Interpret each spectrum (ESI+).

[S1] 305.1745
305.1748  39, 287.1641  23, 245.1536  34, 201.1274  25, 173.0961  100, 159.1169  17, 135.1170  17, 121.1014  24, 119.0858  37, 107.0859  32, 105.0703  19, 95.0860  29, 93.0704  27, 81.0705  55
Composition C18H25O4+; not identified further. Estimated probability 0.99. RT 443 s.
Peaks: 81.0705: C6H9+ | 93.0704: C7H9+ | 95.0860: C7H11+ | 105.0703: C8H9+ | 107.0859: C8H11+ (C10H14O4 lost) | 119.0858: C9H11+ (C9H14O4 lost) | 135.1170: C10H15+ (C8H10O4 lost) | 159.1169: C12H15+ (C6H10O4 lost) | 173.0961: C12H13O+ (C6H12O3 lost) | 201.1274: C14H17O+ (C4H8O3 lost) | 245.1536: C16H21O2+ (C2H4O2 lost) | 287.1641: C18H23O3+ (H2O lost) | 305.1748: C18H25O4+ (precursor)

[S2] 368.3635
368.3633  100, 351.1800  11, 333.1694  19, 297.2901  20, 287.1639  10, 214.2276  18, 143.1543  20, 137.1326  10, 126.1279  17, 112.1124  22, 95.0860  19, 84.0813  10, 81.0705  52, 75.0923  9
Composition C22H46N3O+; not identified further. Another ion of the same compound would help confirm this. Estimated probability 0.93. RT 446 s.
Peaks: 75.0923: C3H11N2+ | 81.0705: C6H9+ | 84.0813: C5H10N+ | 95.0860: C7H11+ | 112.1124: C7H14N+ | 126.1279: C8H16N+ | 137.1326: C10H17+ | 143.1543: C8H19N2+ | 214.2276: C12H28N3+ (C10H18O lost) | 297.2901: C18H37N2O+ (C4H9N lost) | 368.3633: C22H46N3O+ (precursor)

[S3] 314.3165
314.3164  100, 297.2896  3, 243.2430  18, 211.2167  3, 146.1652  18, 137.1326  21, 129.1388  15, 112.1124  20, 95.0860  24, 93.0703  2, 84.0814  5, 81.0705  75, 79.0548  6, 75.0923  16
Ion C18H40N3O+, likely [M+H]+ of C18H39N3O; structure open. Estimated probability 0.82. RT 447 s.
Peaks: 75.0923: C3H11N2+ | 79.0548: C6H7+ | 81.0705: C6H9+ | 84.0814: C5H10N+ | 95.0860: C7H11+ | 112.1124: C7H14N+ | 129.1388: C7H17N2+ (C11H23NO lost) | 137.1326: C10H17+ (C8H23N3O lost) | 146.1652: C7H20N3+ (C11H20O lost) | 243.2430: C14H31N2O+ (C4H9N lost) | 314.3164: C18H40N3O+ (precursor)

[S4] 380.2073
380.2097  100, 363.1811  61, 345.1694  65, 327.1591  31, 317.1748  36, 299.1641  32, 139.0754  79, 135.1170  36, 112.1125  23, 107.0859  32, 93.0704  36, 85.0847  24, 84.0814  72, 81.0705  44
Composition C20H30NO6+; not identified further. Estimated probability 1.00. RT 447 s.
Peaks: 81.0705: C6H9+ | 93.0704: C7H9+ | 107.0859: C8H11+ | 135.1170: C10H15+ | 139.0754: C8H11O2+ | 299.1641: C19H23O3+ (CH7NO3 lost) | 317.1748: C19H25O4+ (CH5NO2 lost) | 327.1591: C20H23O4+ (2 H2O + NH3 lost) | 363.1811: C20H27O6+ (NH3 lost) | 380.2097: C20H30NO6+ (precursor)

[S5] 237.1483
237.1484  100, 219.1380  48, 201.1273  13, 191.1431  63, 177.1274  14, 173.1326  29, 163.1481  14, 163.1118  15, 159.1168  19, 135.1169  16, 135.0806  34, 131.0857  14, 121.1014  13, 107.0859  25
Ion C14H21O3+, likely [M+H]+ of C14H20O3; structure open. Estimated probability 0.80. RT 447 s.
Peaks: 107.0859: C8H11+ (C6H10O3 lost) | 131.0857: C10H11+ (C4H10O3 lost) | 135.0806: C9H11O+ (C5H10O2 lost) | 135.1169: C10H15+ (C4H6O3 lost) | 159.1168: C12H15+ (C2H6O3 lost) | 163.1118: C11H15O+ (C3H6O2 lost) | 163.1481: C12H19+ (C2H2O3 lost) | 173.1326: C13H17+ (CH2O2 + H2O lost) | 177.1274: C12H17O+ (C2H4O2 lost) | 191.1431: C13H19O+ (CH2O2 lost) | 201.1273: C14H17O+ (2 H2O lost) | 219.1380: C14H19O2+ (H2O lost) | 237.1484: C14H21O3+ (precursor)

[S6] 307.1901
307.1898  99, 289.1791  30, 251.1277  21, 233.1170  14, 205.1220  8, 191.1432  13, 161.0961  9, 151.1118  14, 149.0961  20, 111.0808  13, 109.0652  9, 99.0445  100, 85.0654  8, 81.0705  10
Composition C18H27O4+; not identified further. Estimated probability 1.00. RT 449 s.
Peaks: 81.0705: C6H9+ | 85.0654: C5H9O+ | 99.0445: C5H7O2+ | 109.0652: C7H9O+ (C11H18O3 lost) | 111.0808: C7H11O+ (C11H16O3 lost) | 149.0961: C10H13O+ (C8H14O3 lost) | 151.1118: C10H15O+ (C8H12O3 lost) | 161.0961: C11H13O+ (C7H14O3 lost) | 191.1432: C13H19O+ (C5H8O3 lost) | 205.1220: C13H17O2+ (C5H10O2 lost) | 233.1170: C14H17O3+ (C4H10O lost) | 251.1277: C14H19O4+ (C4H8 lost) | 307.1898: C18H27O4+ (precursor)

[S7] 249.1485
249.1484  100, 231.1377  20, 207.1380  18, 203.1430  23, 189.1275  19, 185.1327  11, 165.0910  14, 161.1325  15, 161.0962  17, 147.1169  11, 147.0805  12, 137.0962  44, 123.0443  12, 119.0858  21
Ion C15H21O3+, likely [M+H]+ of C15H20O3; structure open. Estimated probability 0.79. RT 450 s.
Peaks: 119.0858: C9H11+ (C6H10O3 lost) | 123.0443: C7H7O2+ (C8H14O lost) | 137.0962: C9H13O+ (C6H8O2 lost) | 147.0805: C10H11O+ (C5H10O2 lost) | 147.1169: C11H15+ (C4H6O3 lost) | 161.0962: C11H13O+ (C4H8O2 lost) | 161.1325: C12H17+ (C3H4O3 lost) | 165.0910: C10H13O2+ (C5H8O lost) | 185.1327: C14H17+ (CH2O2 + H2O lost) | 189.1275: C13H17O+ (C2H4O2 lost) | 203.1430: C14H19O+ (CH2O2 lost) | 207.1380: C13H19O2+ (C2H2O lost) | 231.1377: C15H19O2+ (H2O lost) | 249.1484: C15H21O3+ (precursor)

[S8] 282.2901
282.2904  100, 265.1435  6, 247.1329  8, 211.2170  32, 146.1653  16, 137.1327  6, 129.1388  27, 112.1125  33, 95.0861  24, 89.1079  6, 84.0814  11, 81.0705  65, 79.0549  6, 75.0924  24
Ion C17H36N3+, likely [M+H]+ of C17H35N3; structure open. Estimated probability 0.97. RT 457 s.
Peaks: 75.0924: C3H11N2+ | 79.0549: C6H7+ | 81.0705: C6H9+ | 84.0814: C5H10N+ (C12H26N2 lost) | 89.1079: C4H13N2+ (C13H23N lost) | 95.0861: C7H11+ (C10H25N3 lost) | 112.1125: C7H14N+ (C10H22N2 lost) | 129.1388: C7H17N2+ (C10H19N lost) | 137.1327: C10H17+ (C7H19N3 lost) | 146.1653: C7H20N3+ (C10H16 lost) | 211.2170: C13H27N2+ (C4H9N lost) | 282.2904: C17H36N3+ (precursor)
Candidates for C17H35N3 [M+H]+, with the chance of each: CC(C)=CCCC(C)=CCNCCCNCCCCN (in silico) (0.08) | CC(C)=CCCC(C)=CCNCCCCNCCCN (in silico) (0.06) | none of these (0.86)

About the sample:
Source given for the study: environmental samples
Acquired on: Q Exactive
Study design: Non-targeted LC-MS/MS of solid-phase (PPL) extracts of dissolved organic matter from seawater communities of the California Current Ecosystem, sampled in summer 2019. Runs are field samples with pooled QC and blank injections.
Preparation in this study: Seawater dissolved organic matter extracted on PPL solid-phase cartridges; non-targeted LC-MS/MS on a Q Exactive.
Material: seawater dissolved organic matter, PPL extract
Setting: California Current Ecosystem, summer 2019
Extract: PPL solid-phase extraction
Title: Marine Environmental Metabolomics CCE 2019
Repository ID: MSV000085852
